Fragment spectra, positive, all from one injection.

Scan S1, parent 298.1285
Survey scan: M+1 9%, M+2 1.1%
dominant, over 30%: 262.108 [C14H16NO4+ (2 H2O lost)], 280.118 [C14H18NO5+ (H2O lost)]. intermediate, 5 to 30%: 87.032, 91.055 [C7H7+], 103.055 [C8H7+], 105.071 [C8H9+], 120.081 [C8H10N+], 130.065 [C9H8N+], 234.113 [C13H16NO3+ (CH2O2 + H2O lost)], 252.123 [C13H18NO4+ (CH2O2 lost)], 298.130 [C14H20NO6+ precursor]. minor, up to 5%: 79.055, 131.058, 132.081 [C9H10N+], 144.081 [C10H10N+], 166.087 [C9H12NO2+], 216.102 [C13H14NO2+ (CH6O4 lost)].
What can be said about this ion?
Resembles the [M+H]+ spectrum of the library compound (O=CC(NC(Cc1ccccc1)C(=O)O)C(O)C(O)C(O)CO, m/z 328.1391); the precursor differs by -CH2O. (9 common, 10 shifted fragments) Formula C14H19NO6, [M+H]+. The scaffold is a hypothesis. It comes off at 5.6 min.

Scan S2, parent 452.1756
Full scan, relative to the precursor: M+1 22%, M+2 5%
dominant, over 30%: 111.045 [C6H7O2+], 417.139 [C18H25O11+ (H2O + NH3 lost)]. intermediate, 5 to 30%: 55.055 [C4H7+], 69.034 [C4H5O+], 83.050 [C5H7O+], 255.087 [C12H15O6+], 452.176 [C18H30NO12+ precursor]. minor, up to 5%: 65.039, 85.029, 95.050 [C6H7O+], 97.029 [C5H5O2+], 109.029, 127.039, 145.049, 219.065, 237.076 [C12H13O5+].
Which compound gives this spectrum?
Ion C18H30NO12+, likely [M+NH4]+ of C18H26O12; structure open. (p = 0.98). It comes off at 5.6 min.

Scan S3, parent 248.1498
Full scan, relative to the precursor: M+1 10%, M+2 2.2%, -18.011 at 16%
dominant, over 30%: 69.034 [C4H5O+], 99.045 [C5H7O2+], 132.102 [C6H14NO2+], 204.123 [C9H18NO4+ (C2H4O lost)], 230.139 [C11H20NO4+ (H2O lost)], 248.149 [C11H22NO5+ precursor]. intermediate, 5 to 30%: 69.071 [C5H9+], 70.066 [C4H8N+], 84.045 [C4H6NO+], 86.097 [C5H12N+], 100.076 [C5H10NO+], 134.082 [C5H12NO3+], 158.117 [C8H16NO2+ (C3H6O3 lost)], 174.113 [C8H16NO3+ (C3H6O2 lost)], 184.133 [C10H18NO2+ (CH2O2 + H2O lost)], 186.113 [C9H16NO3+ (C2H6O2 lost)], 202.086, 202.145 [C10H20NO3+ (CH2O2 lost)]. minor, up to 5%: 55.055 [C4H7+], 77.943, 81.034, 101.010, 107.880, 116.071, 140.108 [C8H14NO+], 185.154, 194.081, 231.159.
Which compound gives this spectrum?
Ion C11H22NO5+, likely [M+H]+ of C11H21NO5; structure open. (p = 0.96). It comes off at 5.6 min.

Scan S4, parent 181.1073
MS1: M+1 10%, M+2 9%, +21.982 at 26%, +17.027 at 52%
dominant, over 30%: 69.034 [C4H5O+], 87.045 [C4H7O2+ (C3H10O3 lost)], 105.055 [C4H9O3+ (C3H8O2 lost)]. intermediate, 5 to 30%: 57.034 [C3H5O+], 59.050 [C3H7O+], 101.060 [C5H9O2+ (C2H8O3 lost)], 135.092. minor, up to 5%: 61.029, 109.077.
What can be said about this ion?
Ion C7H17O5+, likely [M+H]+ of C7H16O5; structure open. Class: Organooxygen compounds. (p = 0.99). It comes off at 5.7 min.
Chance of each structure for C7H16O5 [M+H]+: 3-[(2R)-1-hydroxypropan-2-yl]oxybutane-1,2,4-triol, CC(CO)OC(CO)C(O)CO 0.18; 4-(1-hydroxypropan-2-yloxy)butane-1,2,3-triol, CC(CO)OCC(O)C(O)CO 0.08; CC(O)COCC(O)C(O)CO (in silico) 0.05; 3-[(2S)-2-hydroxypropoxy]butane-1,2,4-triol, CC(O)COC(CO)C(O)CO 0.05; other 0.64

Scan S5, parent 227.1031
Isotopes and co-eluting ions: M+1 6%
dominant, over 30%: 70.066 [C4H8N+ pyrrolinium (proline/pyrrolidine immonium)], 84.045 [C4H6NO+ (piece *C1CCC(=O)N1)], 116.071 [C5H10NO2+], 227.103 [C10H15N2O4+ precursor]. intermediate, 5 to 30%: 56.050 [C3H6N+], 181.097 [C9H13N2O2+ (CH2O2 lost)], 209.093 [C10H13N2O3+ (H2O lost)], 210.076. minor, up to 5%: 85.066, 191.106.
What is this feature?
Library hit: PyroGlu-Pro; C10H14N2O4; [M+H]+; O=C1CCC(C(=O)N2CCCC2C(=O)O)N1. Stereochemistry is not determined. Compound class: Organic acids and derivatives > Carboxylic acids and derivatives. It comes off at 5.7 min.

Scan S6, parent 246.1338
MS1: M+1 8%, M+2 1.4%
dominant, over 30%: 200.128 [C10H18NO3+ (CH2O2 lost)], 228.123 [C11H18NO4+ (H2O lost)], 246.134 [C11H20NO5+ precursor]. intermediate, 5 to 30%: 59.037, 86.097 [C5H12N+], 87.032, 131.058, 182.118 [C10H16NO2+ (CH2O2 + H2O lost)], 210.113 [C11H16NO3+ (2 H2O lost)], 218.139 [C10H20NO4+ (CO lost)]. minor, up to 5%: 58.030 [C2H4NO+], 69.071 [C5H9+], 98.097 [C6H12N+], 132.102, 159.076, 190.071 [C7H12NO5+ (C4H8 lost)], 229.118.
What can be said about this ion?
Composition C11H20NO5+; not identified further. Class: Carboxylic acids and derivatives. (p = 1.00). It comes off at 6.0 min.

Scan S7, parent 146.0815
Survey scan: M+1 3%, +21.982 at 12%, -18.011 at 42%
dominant, over 30%: 100.076 [C5H10NO+ (CH2O2 lost)], 146.081 [C6H12NO3+ precursor]. intermediate, 5 to 30%: 72.082 [C4H10N+ (C2H2O3 lost)], 82.066 [C5H8N+ (CH2O2 + H2O lost)], 128.071 [C6H10NO2+ (H2O lost)]. minor, up to 5%: 77.941, 79.956, 79.976, 80.055, 80.082, 100.113.
What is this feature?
Ion C6H12NO3+, likely [M+H]+ of C6H11NO3; structure open. Class: Carboxylic acids and derivatives. (p = 0.96). It comes off at 6.0 min.
Chance of each structure for C6H11NO3 [M+H]+: CN1CC(O)CC1C(=O)O 0.15; O=C(O)C1CCC(O)CN1 0.09; other 0.76

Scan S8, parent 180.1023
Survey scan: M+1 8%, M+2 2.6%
dominant, over 30%: 134.097 [C9H12N+ (CH2O2 lost)], 180.102 [C10H14NO2+ precursor]. intermediate, 5 to 30%: 112.040 [C5H6NO2+ (C5H8 lost)], 119.073 [C8H9N+•], 140.035. minor, up to 5%: 103.055.
Identity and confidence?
Ion C10H14NO2+, likely [M+H]+ of C10H13NO2; structure open. (p = 0.95). It comes off at 6.1 min.
Chance of each structure for C10H13NO2 [M+H]+: N-Methylphenylalanine, CNC(Cc1ccccc1)C(=O)O 0.45; other 0.55

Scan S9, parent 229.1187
dominant, over 30%: 116.071 [C5H10NO2+], 229.119 [C10H17N2O4+ precursor]. intermediate, 5 to 30%: 70.066 [C4H8N+], 86.097 [C5H12N+], 115.055 [C9H7+], 121.076 [C7H9N2+], 133.076 [C8H9N2+ (C2H8O4 lost)], 147.092 [C9H11N2+ (CH6O4 lost)], 151.087 [C8H11N2O+ (C2H6O3 lost)], 159.077 [C6H11N2O3+ (C4H6O lost)], 175.087 [C10H11N2O+ (3 H2O lost)], 183.092, 193.098 [C10H13N2O2+ (2 H2O lost)], 211.108 [C10H15N2O3+ (H2O lost)], 212.038. minor, up to 5%: 53.039 [C4H5+], 65.039, 68.050, 69.071 [C5H9+], 77.947, 79.055 [C6H7+], 80.050 [C5H6N+], 82.065, 84.081 [C5H10N+], 87.084, 87.090, 92.050 [C6H6N+], 98.060, 108.045 [C6H6NO+], 120.069, 137.080 [C5H13O4+ (C5H4N2 lost)], 142.065, 145.076 [C9H9N2+ (CH8O4 lost)], 158.027, 181.098, 188.070.
What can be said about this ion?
Composition C10H17N2O4+; not identified further. (p = 0.98). It comes off at 6.1 min.

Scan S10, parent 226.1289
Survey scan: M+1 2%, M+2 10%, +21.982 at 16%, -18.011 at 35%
dominant, over 30%: 99.045 [C5H7O2+], 111.045 [C6H7O2+], 117.055 [C5H9O3+]. intermediate, 5 to 30%: 55.055 [C4H7+], 57.035 [C3H5O+], 69.034 [C4H5O+], 71.014 [C3H3O2+], 71.050 [C4H7O+], 87.045 [C4H7O2+], 93.055 [C3H9O3+], 173.082 [C8H13O4+ (2 H2O + NH3 lost)], 191.091 [C8H15O5+ (H2O + NH3 lost)], 208.097, 209.102 [C8H17O6+ (NH3 lost)]. minor, up to 5%: 71.061, 81.034 [C5H5O+], 83.050 [C5H7O+], 107.873, 108.045, 115.040, 116.071, 122.058, 126.056, 164.068, 181.843, 182.129.
Identity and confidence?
Composition C8H20NO6+; not identified further. (p = 0.98). It comes off at 6.3 min.

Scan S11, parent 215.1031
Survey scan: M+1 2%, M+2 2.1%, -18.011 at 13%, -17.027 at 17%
dominant, over 30%: 70.066 [C4H8N+], 116.071 [C5H10NO2+ (C4H5NO2 lost)], 197.093 [C9H13N2O3+ (H2O lost)], 215.103 [C9H15N2O4+ precursor]. intermediate, 5 to 30%: 72.082 [C4H10N+], 133.076 [C8H9N2+ (CH6O4 lost)], 137.071 [C7H9N2O+ (C2H6O3 lost)], 161.072 [C9H9N2O+ (3 H2O lost)], 167.082 [C8H11N2O2+ (CH4O2 lost)], 179.082 [C9H11N2O2+ (2 H2O lost)]. minor, up to 5%: 107.061 [C6H7N2+], 169.098 [C8H13N2O2+ (CH2O2 lost)].
Best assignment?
Ion C9H15N2O4+, likely [M+H]+ of C9H14N2O4; structure open. (p = 0.94). It comes off at 6.3 min.

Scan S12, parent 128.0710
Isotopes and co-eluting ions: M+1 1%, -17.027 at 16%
dominant, over 30%: 82.066 [C5H8N+ (CH2O2 lost)], 128.071 [C6H10NO2+ precursor]. intermediate, 5 to 30%: 55.055 [C4H7+ (C2H3NO2 lost)]. minor, up to 5%: 58.066.
Which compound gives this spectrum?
Composition C6H10NO2+; not identified further. (p = 1.00). It comes off at 6.4 min.
Chance of each structure: O=C(O)C1=NCCCC1 as [M+H]+ 0.16; Isoguvacine, O=C(O)C1=CCNCC1 as [M+H]+ 0.07; O=C(O)C1CCC(O)CN1 as [M+H-H2O]+ 0.04; 4-Methylene-proline, C=C1CNC(C(=O)O)C1 as [M+H]+ 0.04; other 0.69

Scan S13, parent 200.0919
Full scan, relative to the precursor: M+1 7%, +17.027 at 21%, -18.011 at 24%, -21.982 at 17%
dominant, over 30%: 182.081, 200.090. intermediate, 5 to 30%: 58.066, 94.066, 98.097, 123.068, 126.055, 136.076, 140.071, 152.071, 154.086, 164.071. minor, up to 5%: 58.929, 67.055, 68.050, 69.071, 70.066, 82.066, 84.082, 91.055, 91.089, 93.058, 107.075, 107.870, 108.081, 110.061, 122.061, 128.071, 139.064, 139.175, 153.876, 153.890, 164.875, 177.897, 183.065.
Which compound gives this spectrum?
No annotation. It comes off at 6.4 min.

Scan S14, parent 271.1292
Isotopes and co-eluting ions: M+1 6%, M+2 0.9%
dominant, over 30%: 221.092 [C11H13N2O3+ (CH6O2 lost)], 271.129 [C12H19N2O5+ precursor]. intermediate, 5 to 30%: 149.071 [C8H9N2O+], 161.071 [C9H9N2O+], 175.087 [C10H11N2O+ (C2H8O4 lost)], 179.081 [C9H11N2O2+ (C3H8O3 lost)], 241.119 [C11H17N2O4+ (CH2O lost)], 253.119 [C12H17N2O4+ (H2O lost)]. minor, up to 5%: 94.066, 133.076, 135.055, 136.063, 151.087, 157.076 [C10H9N2+], 165.066, 166.074, 195.114 [C10H15N2O2+ (C2H4O3 lost)], 225.124.
Which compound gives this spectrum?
Composition C12H19N2O5+; not identified further. (p = 0.98). It comes off at 6.5 min.
Chance of each structure for C12H18N2O5 [M+H]+: COC1=C(NCCO)C=C(CO)CC1=NCC(=O)O (in silico) 0.05; COC1=C(N2CC2)CC(O)(CO)CC1=NCC(=O)O (in silico) 0.05; CC=C(N=C1CC(O)(CO)CC(N)=C1OC)C(=O)O 0.04; other 0.86

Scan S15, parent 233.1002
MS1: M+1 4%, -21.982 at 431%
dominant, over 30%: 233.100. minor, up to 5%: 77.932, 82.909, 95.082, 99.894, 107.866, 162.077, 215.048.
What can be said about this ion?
Unknown. It comes off at 6.5 min.

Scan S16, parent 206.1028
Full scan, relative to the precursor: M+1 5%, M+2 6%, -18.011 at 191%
dominant, over 30%: 188.092 [C8H14NO4+ (H2O lost)]. intermediate, 5 to 30%: 69.034 [C4H5O+], 111.044 [C6H7O2+ (C2H9NO3 lost)], 152.071 [C8H10NO2+ (3 H2O lost)], 164.092, 170.082 [C8H12NO3+ (2 H2O lost)], 206.103 [C8H16NO5+ precursor]. minor, up to 5%: 60.045 [C2H6NO+], 129.055 [C6H9O3+ (C2H7NO2 lost)].
Annotation?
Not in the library, but it fragments like swainsonine (OC1CN2CCCC(O)C2C1O) offset by +31.9898 = +O2. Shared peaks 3, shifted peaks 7. So [M+H]+ of C8H15NO5. Treat the relationship as a lead only. It comes off at 6.5 min.

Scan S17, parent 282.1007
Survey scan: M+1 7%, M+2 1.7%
dominant, over 30%: 246.080 [C10H16NO4S+ (2 H2O lost)], 264.090 [C10H18NO5S+ (H2O lost)]. intermediate, 5 to 30%: 56.050 [C3H6N+], 61.012 [C2H5S+], 81.034 [C5H5O+], 87.027 [C4H7S+], 87.032, 104.053 [C4H10NS+], 133.032 [C5H9O2S+], 150.058 [C5H12NO2S+], 182.064 [C9H12NOS+], 190.071 [C7H12NO5+ (C3H8OS lost)], 200.074 [C9H14NO2S+ (CH6O4 lost)], 218.085 [C9H16NO3S+ (CH2O2 + H2O lost)], 228.070 [C10H14NO3S+ (3 H2O lost)]. minor, up to 5%: 70.066, 75.027, 134.060, 154.050 [C7H8NO3+], 172.061, 236.096 [C9H18NO4S+ (CH2O2 lost)].
Which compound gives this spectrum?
Ion C10H20NO6S+, likely [M+H]+ of C10H19NO6S; structure open. Class: Carboxylic acids and derivatives. (p = 0.98). It comes off at 6.5 min.
Chance of each structure for C10H19NO6S [M+H]+: CSCCC(NC(=O)C(O)CC(O)CO)C(=O)O (in silico) 0.06; CSCCC(NCC(=O)C(O)C(O)CO)C(=O)O 0.05; other 0.89

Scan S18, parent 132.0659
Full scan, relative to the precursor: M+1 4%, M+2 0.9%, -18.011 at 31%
dominant, over 30%: 86.097, 90.056 [C3H8NO2+ (C2H2O lost)]. intermediate, 5 to 30%: 77.940, 86.061 [C4H8NO+ (CH2O2 lost)], 114.092. minor, up to 5%: 95.914, 107.875, 114.064.
Annotation?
Ion C5H10NO3+, likely [M+H]+ of C5H9NO3; structure open. (p = 0.93). It comes off at 6.5 min.
Chance of each structure for C5H9NO3 [M+H]+: N-acetylalanine, CC(=O)NC(C)C(=O)O 0.49; other 0.51

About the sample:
Source: Homo sapiens
MS platform: Thermo Q Exactive HF hybrid Orbitrap
Preparation in this study: Stool polar metabolite extraction at 10 mg/mL; HILIC (SeQuant ZIC-pHILIC) LC-MS/MS on Thermo Q Exactive HF with data-dependent acquisition.
Clinical group: not peanut allergic (tolerant)
Material: feces
Sample metadata: allergic infant: Tolerant 8 yrs; chromatography: HILIC; SeQuant ZIC-pHILIC (150 x 2.1 mm,5um)
Study: Stool global metabolite levels in peanut allergy (Part 2)
